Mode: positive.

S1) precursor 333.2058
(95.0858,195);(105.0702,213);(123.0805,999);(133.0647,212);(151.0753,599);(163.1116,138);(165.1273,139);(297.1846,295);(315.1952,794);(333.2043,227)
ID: The ion is C20H29O4+. RT 1132 s.
Assigned peaks: 333.2043 = C20H29O4+ precursor | 315.1952 = C20H27O3+ (H2O lost) | 297.1846 = C20H25O2+ (2 H2O lost) | 165.1273 = C11H17O+ | 163.1116 = C11H15O+ | 151.0753 = C9H11O2+ | 133.0647 = C9H9O+ | 123.0805 = C8H11O+ | 105.0702 = C8H9+ | 95.0858 = C7H11+

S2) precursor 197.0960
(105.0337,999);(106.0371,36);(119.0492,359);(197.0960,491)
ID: Ion C14H13O+, likely [M+H]+ of C14H12O; structure open. RT 1136 s.
Assigned peaks: 197.0960 = C14H13O+ precursor | 119.0492 = C8H7O+ (C6H6 lost) | 105.0337 = C7H5O+ (C7H8 lost)

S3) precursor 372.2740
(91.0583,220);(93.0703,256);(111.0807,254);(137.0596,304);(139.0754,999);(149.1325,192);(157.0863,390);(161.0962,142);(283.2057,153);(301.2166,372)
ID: Ion C20H38NO5+, likely [M+NH4]+ of C20H34O5; structure open. RT 1143 s.
Assigned peaks: 301.2166 = C20H29O2+ (H9NO3 lost) | 283.2057 = C20H27O+ (H11NO4 lost) | 161.0962 = C11H13O+ | 157.0863 = C8H13O3+ | 149.1325 = C11H17+ | 139.0754 = C8H11O2+ | 137.0596 = C8H9O2+ | 111.0807 = C7H11O+ | 93.0703 = C7H9+

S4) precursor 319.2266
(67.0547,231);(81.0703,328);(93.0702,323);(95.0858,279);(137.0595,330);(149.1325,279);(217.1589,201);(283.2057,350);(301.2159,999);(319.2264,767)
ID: The ion is C20H31O3+. RT 1143 s.
Assigned peaks: 319.2264 = C20H31O3+ precursor | 301.2159 = C20H29O2+ (H2O lost) | 283.2057 = C20H27O+ (2 H2O lost) | 217.1589 = C15H21O+ | 149.1325 = C11H17+ | 137.0595 = C8H9O2+ | 95.0858 = C7H11+ | 93.0702 = C7H9+ | 81.0703 = C6H9+ | 67.0547 = C5H7+

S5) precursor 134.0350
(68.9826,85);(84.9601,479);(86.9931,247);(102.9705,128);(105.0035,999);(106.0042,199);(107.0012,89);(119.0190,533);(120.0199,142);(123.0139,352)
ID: Unassigned. RT 1144 s.

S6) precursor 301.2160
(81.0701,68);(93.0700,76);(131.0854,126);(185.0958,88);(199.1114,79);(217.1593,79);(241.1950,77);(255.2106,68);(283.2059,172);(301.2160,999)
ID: The ion is C20H29O2+. Co-elutes with S3, which gives this ion as a fragment: possibly formed in the source. RT 1145 s.
Assigned peaks: 301.2160 = C20H29O2+ precursor | 283.2059 = C20H27O+ (H2O lost) | 255.2106 = C19H27+ (CH2O2 lost) | 241.1950 = C18H25+ (C2H4O2 lost) | 217.1593 = C15H21O+ (C5H8O lost) | 199.1114 = C14H15O+ | 185.0958 = C13H13O+ | 131.0854 = C10H11+ | 93.0700 = C7H9+ | 81.0701 = C6H9+

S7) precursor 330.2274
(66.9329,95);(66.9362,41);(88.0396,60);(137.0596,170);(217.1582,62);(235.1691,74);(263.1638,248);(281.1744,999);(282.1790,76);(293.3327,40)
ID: Ion C17H32NO5+, likely [M+NH4]+ of C17H28O5; structure open. RT 1140 s.
Candidates for C17H28O5 [M+NH4]+, with the chance of each: COC(C)(C)CCCC(C)CC=C(C(=O)O)C(C)=CC(=O)O (19%) | methyl 12-oxo-12-(2-oxooxolan-3-yl)dodecanoate, COC(=O)CCCCCCCCCCC(=O)C1CCOC1=O (5%) | methyl 12-oxo-12-(5-oxooxolan-2-yl)dodecanoate, COC(=O)CCCCCCCCCCC(=O)C1CCC(=O)O1 (4%) | not listed (72%)
Assigned peaks: 281.1744 = C16H25O4+ (CH7NO lost) | 263.1638 = C16H23O3+ (CH9NO2 lost) | 235.1691 = C15H23O2+ (C2H9NO3 lost) | 137.0596 = C8H9O2+

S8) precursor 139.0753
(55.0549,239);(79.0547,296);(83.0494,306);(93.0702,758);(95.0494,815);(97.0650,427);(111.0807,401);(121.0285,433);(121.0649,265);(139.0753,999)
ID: Ion C8H11O2+, likely [M+H]+ of C8H10O2; structure open. RT 1144 s.
Assigned peaks: 139.0753 = C8H11O2+ precursor | 121.0649 = C8H9O+ (H2O lost) | 111.0807 = C7H11O+ (CO lost) | 97.0650 = C6H9O+ (C2H2O lost) | 95.0494 = C6H7O+ (C2H4O lost) | 93.0702 = C7H9+ (CH2O2 lost) | 83.0494 = C5H7O+ (C3H4O lost) | 79.0547 = C6H7+ (C2H4O2 lost) | 55.0549 = C4H7+ (C4H4O2 lost)

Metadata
Organism or sample type: Pavona decussata
Mass spectrometer: ThermoTM Q-ExactiveTM mass spectrometer
Preparation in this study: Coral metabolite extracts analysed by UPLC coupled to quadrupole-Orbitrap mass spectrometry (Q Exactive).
Material: coral
Data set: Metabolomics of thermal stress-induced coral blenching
